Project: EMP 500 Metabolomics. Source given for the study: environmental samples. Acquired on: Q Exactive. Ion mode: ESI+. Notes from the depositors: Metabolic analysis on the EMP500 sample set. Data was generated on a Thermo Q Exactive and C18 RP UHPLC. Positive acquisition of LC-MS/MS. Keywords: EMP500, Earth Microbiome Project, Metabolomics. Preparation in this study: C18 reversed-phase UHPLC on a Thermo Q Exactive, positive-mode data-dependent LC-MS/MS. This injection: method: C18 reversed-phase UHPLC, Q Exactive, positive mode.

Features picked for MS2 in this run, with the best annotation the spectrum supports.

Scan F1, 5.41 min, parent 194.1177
194.1176 100 C11H16NO2+ precursor
136.0481 2
135.0914 1
135.0442 56 C8H7O2+
107.0489 2 C7H7O+
89.0600 1
59.0737 1
58.0656 18 C3H8N+
Annotation: C11H16NO2+; most likely C11H16NO2 as [M]+. No structure assigned.
Structure candidates for C11H16NO2 [M]+, most likely first: (4-carboxyphenyl)methyl-trimethylazanium, C[N+](C)(C)Cc1ccc(C(=O)O)cc1 (57%) | (3-carboxyphenyl)methyl-trimethylazanium, C[N+](C)(C)Cc1cccc(C(=O)O)c1 (6%) | not listed (37%)

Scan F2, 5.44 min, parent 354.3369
336.3256 16
319.2993 43 C22H39O+
308.8994 21
301.2882 22
175.1484 16
163.1482 12 C12H19+
161.1324 13
147.1170 19
137.1325 13 C10H17+
135.1168 22 C10H15+
133.1011 15
123.1168 31 C9H15+
121.1013 21 C9H13+
119.0856 13
111.1168 38 C8H15+
109.1012 44 C8H13+
107.0857 16 C8H11+
97.1013 100 C7H13+
95.0856 75 C7H11+
93.0701 13 C7H9+
85.1013 16 C6H13+
83.0858 90 C6H11+
81.0701 64 C6H9+
71.0858 36 C5H11+
69.0703 84 C5H9+
67.0546 34 C5H7+
57.0704 42 C4H9+
55.0548 28 C4H7+
Annotation: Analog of FA 22:1 amide; mass difference +15.9949, +O. Likely C22H43NO2, observed as [M+H]+. Most simply an extra oxygen (hydroxylated or oxidized form), position undetermined. The scaffold is a hypothesis.

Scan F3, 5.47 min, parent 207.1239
207.1247 46 C10H15N4O+ precursor
190.0976 18 C10H12N3O+
184.9092 3
167.0819 3
166.0974 40 C8H12N3O+
165.1136 100 C8H13N4+
149.0713 21 C8H9N2O+
149.0600 9
148.0868 37 C8H10N3+
143.9969 29
141.1469 2
133.9749 10
130.8383 2
125.9862 18
125.0714 10 C6H9N2O+
124.0874 24 C6H10N3+
120.9806 10
115.9644 31
107.0608 5 C6H7N2+
102.9705 14
84.9598 66
84.0445 5 C4H6NO+
83.0605 23 C4H7N2+
80.9481 54
73.0651 4
59.0608 3
58.0658 3
Annotation: The ion is C10H15N4O+.

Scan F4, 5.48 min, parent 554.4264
327.2027 12 C14H31O8+
263.9026 3
185.9901 3
177.1124 11 C8H17O4+
139.0001 3
133.0859 44 C6H13O3+
117.0912 4
89.0598 100 C4H9O2+
87.0440 3
85.1014 18 C6H13+
80.9478 9
73.0651 4
73.0287 93 C3H5O2+
71.0858 27 C5H11+
57.0704 26 C4H9+
Annotation: C28H60NO9+; most likely C28H56O9 as [M+NH4]+. No structure assigned.
Structure candidates for C28H56O9 [M+NH4]+, most likely first: CCCCCCCCCCCCCC(=O)OCCOCCOCCOCCOCCOCCOCCO (25%) | not listed (75%)

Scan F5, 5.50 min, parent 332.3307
332.3312 100 C23H42N+ precursor
329.2900 3
314.0831 4
300.3705 3
285.2990 3
240.2901 3
240.2699 25 C16H34N+
183.1113 3
91.0542 60 C7H7+
82.9451 3
80.9480 18
58.0656 19 C3H8N+
57.0702 4 C4H9+
Annotation: [M]+ of C23H42N: Benzyl-dimethyl-tetradecylammonium, CCCCCCCCCCCCCC[N+](C)(C)Cc1ccccc1, or an isomer much like it. Likely class: Benzene and substituted derivatives.
Structure candidates for C23H42N [M]+, most likely first: Benzyl-dimethyl-tetradecylammonium, CCCCCCCCCCCCCC[N+](C)(C)Cc1ccccc1 (93%) | not listed (7%)

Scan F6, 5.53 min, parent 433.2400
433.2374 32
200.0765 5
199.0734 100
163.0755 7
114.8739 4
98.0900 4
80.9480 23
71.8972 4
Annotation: Unassigned.

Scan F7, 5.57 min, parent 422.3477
377.3268 17 C21H45O5+
309.2137 3
223.1182 6 C9H19O6+
205.1072 3
195.1229 81 C8H19O5+
186.9860 2
177.1120 12
151.0970 5 C6H15O4+
149.0237 4
133.0859 46
117.0546 3
114.8948 3
107.0701 4
106.9673 2
89.0599 100
85.1014 20 C6H13+
82.9450 3
82.0974 2
80.9482 18
73.0287 87 C3H5O2+
71.0860 33 C5H11+
57.0704 39 C4H9+
Annotation: C22H48NO6+; most likely C22H44O6 as [M+NH4]+. No structure assigned. Likely class: Carboxylic acids and derivatives.
Structure candidates for C22H44O6 [M+NH4]+, most likely first: CCCCCCCCCCCCCOCCOCCOCCOCCOC=O (in silico) (20%) | not listed (80%)

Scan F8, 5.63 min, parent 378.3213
179.0915 11 C7H15O5+
156.1388 14 C9H18NO+
151.0968 50 C6H15O4+
142.1800 3
133.0860 13
117.0551 4
109.1016 5 C8H13+
89.0598 60
85.1014 17 C6H13+
82.9452 5
80.9480 16
74.0263 2
73.0287 100 C3H5O2+
71.0860 23 C5H11+
57.0704 47 C4H9+
Annotation: C20H44NO5+; most likely C20H40O5 as [M+NH4]+. No structure assigned.
Structure candidates for C20H40O5 [M+NH4]+, most likely first: CCCCCCCCCCCCCOCCOCCOCCOC=O (in silico) (17%) | not listed (83%)

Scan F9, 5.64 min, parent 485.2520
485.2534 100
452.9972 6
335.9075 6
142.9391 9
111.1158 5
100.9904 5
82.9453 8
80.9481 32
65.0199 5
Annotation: Unassigned.

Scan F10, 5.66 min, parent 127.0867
127.0868 100 C6H11N2O+ precursor
110.0966 3
110.0603 12 C6H8NO+
109.0762 3
109.0285 4
100.0770 2
99.0920 24 C5H11N2+
86.0965 9
86.0603 17 C4H8NO+
85.0762 55 C4H9N2+
85.0398 65 C3H5N2O+
84.9600 7
84.0809 4 C5H10N+
84.0446 8 C4H6NO+
83.0858 2
82.0653 9 C5H8N+
81.0702 2
72.0810 3
70.0657 5 C4H8N+
69.0703 2
69.0339 28 C4H5O+
68.0498 24 C4H6N+
60.0449 8 C2H6NO+
59.0609 79 C2H7N2+
58.0657 10 C3H8N+
55.0548 2
Annotation: The ion is C6H11N2O+.

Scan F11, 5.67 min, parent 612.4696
464.4509 5
398.1324 5
190.7757 5
184.8086 4
133.0862 33 C6H13O3+
90.0106 4
89.0598 62 C4H9O2+
85.1013 11 C6H13+
80.9481 19
73.0288 100 C3H5O2+
71.0860 35 C5H11+
66.9735 3
64.9778 4
57.0704 19 C4H9+
Annotation: C31H66NO10+; most likely C31H62O10 as [M+NH4]+. No structure assigned.

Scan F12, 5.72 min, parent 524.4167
479.3896 5
348.1019 4
283.1747 28 C12H27O7+
177.1126 16
133.0862 71
113.1330 4 C8H17+
89.9021 4
89.0599 100
85.1014 25 C6H13+
82.9450 5
80.9482 34
73.0288 67 C3H5O2+
71.0859 40 C5H11+
57.0704 32 C4H9+
50.0248 4
Annotation: C27H58NO8+; most likely C27H54O8 as [M+NH4]+. No structure assigned. Likely class: Carboxylic acids and derivatives.
Structure candidates for C27H54O8 [M+NH4]+, most likely first: CCCCCCCCCCCCCCOCCOCCOCCOCCOCCOCCOC=O (in silico) (14%) | not listed (86%)

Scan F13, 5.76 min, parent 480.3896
435.3681 8 C24H51O6+
239.1492 71 C10H23O6+
133.0862 73
127.9934 6
89.0598 100
85.1013 13 C6H13+
82.9451 6
80.9482 40
78.9635 6
73.0288 34 C3H5O2+
71.0860 30 C5H11+
57.0704 15 C4H9+
Annotation: C25H54NO7+; most likely C25H50O7 as [M+NH4]+. No structure assigned. Likely class: Carboxylic acids and derivatives.
Structure candidates for C25H50O7 [M+NH4]+, most likely first: CCCCCCCCCCCCCCOCCOCCOCCOCCOCCOC=O (in silico) (11%) | CCCCCCCCCCCCCOCCOCCOCCOCCOCCOC(C)=O (5%) | not listed (84%)

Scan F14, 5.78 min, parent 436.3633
391.3446 22
357.0356 4
223.1190 9 C9H19O6+
195.1229 86 C8H19O5+
177.1128 9
151.0974 4 C6H15O4+
141.1622 3
133.0861 47
117.0551 8 C5H9O3+
107.0708 8 C4H11O3+
93.0984 4
89.0599 100
87.9940 4
85.1016 27 C6H13+
80.9483 18
73.0288 76 C3H5O2+
71.0862 22 C5H11+
69.0705 4
66.9696 3
62.9327 3
57.0706 26 C4H9+
Annotation: C23H50NO6+; most likely C23H46O6 as [M+NH4]+. No structure assigned. Likely class: Carboxylic acids and derivatives.
Structure candidates for C23H46O6 [M+NH4]+, most likely first: CCCCCCCCCCCCCCOCCOCCOCCOCCOC=O (in silico) (21%) | not listed (79%)

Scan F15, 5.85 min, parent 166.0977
166.0977 41 C8H12N3O+ precursor
150.0658 2
149.0714 7 C8H9N2O+
148.0870 6 C8H10N3+
142.9674 1
126.0666 1
125.0907 3
125.0824 6
125.0711 9 C6H9N2O+
124.0872 100 C6H10N3+
123.0922 2
121.0763 1
120.9810 1
107.0604 2
102.9705 2
84.9599 11
84.0446 6 C4H6NO+
83.0606 7 C4H7N2+
59.0608 2
Annotation: C8H12N3O+; most likely C8H11N3O as [M+H]+. No structure assigned.
Structure candidates for C8H11N3O [M+H]+, most likely first: N-(2,5-dimethylpyrimidin-4-yl)acetamide, CC(=O)Nc1nc(C)ncc1C (in silico) (9%) | CC(=O)Nc1cnc(C)nc1C (in silico) (4%) | CC(=O)Nc1nc(C)cnc1C (in silico) (4%) | not listed (83%)

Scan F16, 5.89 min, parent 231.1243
231.1242 100 C12H15N4O+ precursor
214.0960 1
213.1143 1 C12H13N4+
203.7657 1
190.0971 10 C10H12N3O+
189.1147 11
184.8903 1
173.0706 1 C10H9N2O+
172.0867 1 C10H10N3+
150.0660 8 C7H8N3O+
149.0713 12 C8H9N2O+
148.0871 14 C8H10N3+
147.0913 1 C9H11N2+
126.0551 2
125.0713 1 C6H9N2O+
124.0866 1 C6H10N3+
107.0607 9 C6H7N2+
90.9771 1
86.9405 1
84.0443 1 C4H6NO+
83.0607 4 C4H7N2+
82.0653 3 C5H8N+
80.9482 1
66.0343 1 C4H4N+
59.9886 1
Annotation: The ion is C12H15N4O+.

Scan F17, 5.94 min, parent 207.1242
207.1249 36 C10H15N4O+ precursor
190.0980 6 C10H12N3O+
167.0812 2
166.1189 1
166.0977 37 C8H12N3O+
165.1138 100 C8H13N4+
165.0770 2
150.0667 2
149.0708 13 C8H9N2O+
149.0600 2
148.0870 28 C8H10N3+
143.9970 8
133.9754 1
125.9869 2
125.0906 1
125.0715 5 C6H9N2O+
124.0872 21 C6H10N3+
123.0936 1
121.0769 1
120.9809 2
115.9646 4
102.9707 4
84.9599 20
84.0449 5 C4H6NO+
83.0606 19 C4H7N2+
80.9481 13
73.0655 4 C4H9O+
66.0346 1
Annotation: The ion is C10H15N4O+.

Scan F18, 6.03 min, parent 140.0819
140.0819 100 C6H10N3O+ precursor
123.0554 2 C6H7N2O+
122.0714 5 C6H8N3+
121.0759 3
121.0398 3
116.9721 18
112.0506 1 C4H6N3O+
111.0912 1
99.0920 14
99.0805 3
99.0554 21 C4H7N2O+
98.0965 5
98.0715 7 C4H8N3+
98.0603 6 C5H8NO+
97.0762 3 C5H9N2+
96.0807 1
95.0858 1
94.0653 1
82.9450 5
82.0653 5 C5H8N+
81.0703 1
80.9481 3
74.0967 7
59.0608 6 C2H7N2+
58.0657 3 C3H8N+
57.9353 2
57.0453 3 C2H5N2+
56.0501 17 C3H6N+
Annotation: The ion is C6H10N3O+.

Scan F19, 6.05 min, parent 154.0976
154.0976 99 C7H12N3O+ precursor
138.0555 2
136.0869 7 C7H10N3+
127.0699 2
127.0507 2
126.0664 100 C5H8N3O+
125.0821 3
114.0911 3
113.1075 3
113.0710 7 C5H9N2O+
112.1121 2
112.0871 11 C5H10N3+
112.0757 6 C6H10NO+
112.0505 9 C4H6N3O+
111.0749 2
111.0672 2
110.0601 3
109.0764 3
98.0183 2
96.0807 2
96.0443 3
95.0855 2
95.0605 3
95.0490 2
84.0448 2
70.0656 10 C4H8N+
68.0500 2
59.0608 2
Annotation: C7H12N3O+; most likely C7H11N3O as [M+H]+. No structure assigned.
Structure candidates for C7H11N3O [M+H]+, most likely first: N-Acetylhistamine, CC(=O)NCCc1c[nH]cn1 (22%) | not listed (78%)

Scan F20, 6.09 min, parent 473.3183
473.3176 7 C29H46O3P+ precursor
419.8521 6
417.2551 47 C25H38O3P+
362.1992 7
361.1932 100 C21H30O3P+
345.7560 7
328.9216 6
305.1299 55 C17H22O3P+
249.0677 25 C13H14O3P+
195.1713 5
75.9265 5
58.0082 4
57.0705 4 C4H9+
Annotation: C29H46O3P+; most likely C29H45O3P as [M+H]+. No structure assigned. Likely class: Benzene and substituted derivatives.
Structure candidates for C29H45O3P [M+H]+, most likely first: CC(C)(C)c1ccc(OP(C)(=O)Oc2ccc(C(C)(C)C)cc2C(C)(C)C)c(C(C)(C)C)c1 (25%) | bis(2,4-ditert-butylphenyl) methyl phosphite, COP(Oc1ccc(C(C)(C)C)cc1C(C)(C)C)Oc1ccc(C(C)(C)C)cc1C(C)(C)C (14%) | Cc1cc(C(C)(C)C)c(OP(O)Oc2ccc(C(C)(C)C)cc2C(C)(C)C)c(C(C)(C)C)c1 (11%) | not listed (50%)

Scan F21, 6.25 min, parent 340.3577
340.3579 100 C22H46NO+ precursor
165.0723 1
88.0759 16 C4H10NO+
80.8737 1
71.0497 1 C4H7O+
57.0704 2 C4H9+
50.0125 1
Annotation: C22H46NO+; most likely C22H45NO as [M+H]+. No structure assigned.
Structure candidates for C22H45NO [M+H]+, most likely first: N-octadecylbutanamide, CCCCCCCCCCCCCCCCCCNC(=O)CCC (47%) | 2-methyl-N-octadecylpropanamide, CCCCCCCCCCCCCCCCCCNC(=O)C(C)C (4%) | not listed (49%)

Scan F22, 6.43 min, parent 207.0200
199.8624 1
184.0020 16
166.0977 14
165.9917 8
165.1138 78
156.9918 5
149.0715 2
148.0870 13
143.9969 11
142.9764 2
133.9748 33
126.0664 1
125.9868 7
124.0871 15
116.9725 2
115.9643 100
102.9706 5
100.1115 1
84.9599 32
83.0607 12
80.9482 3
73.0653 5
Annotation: No confident match or formula.
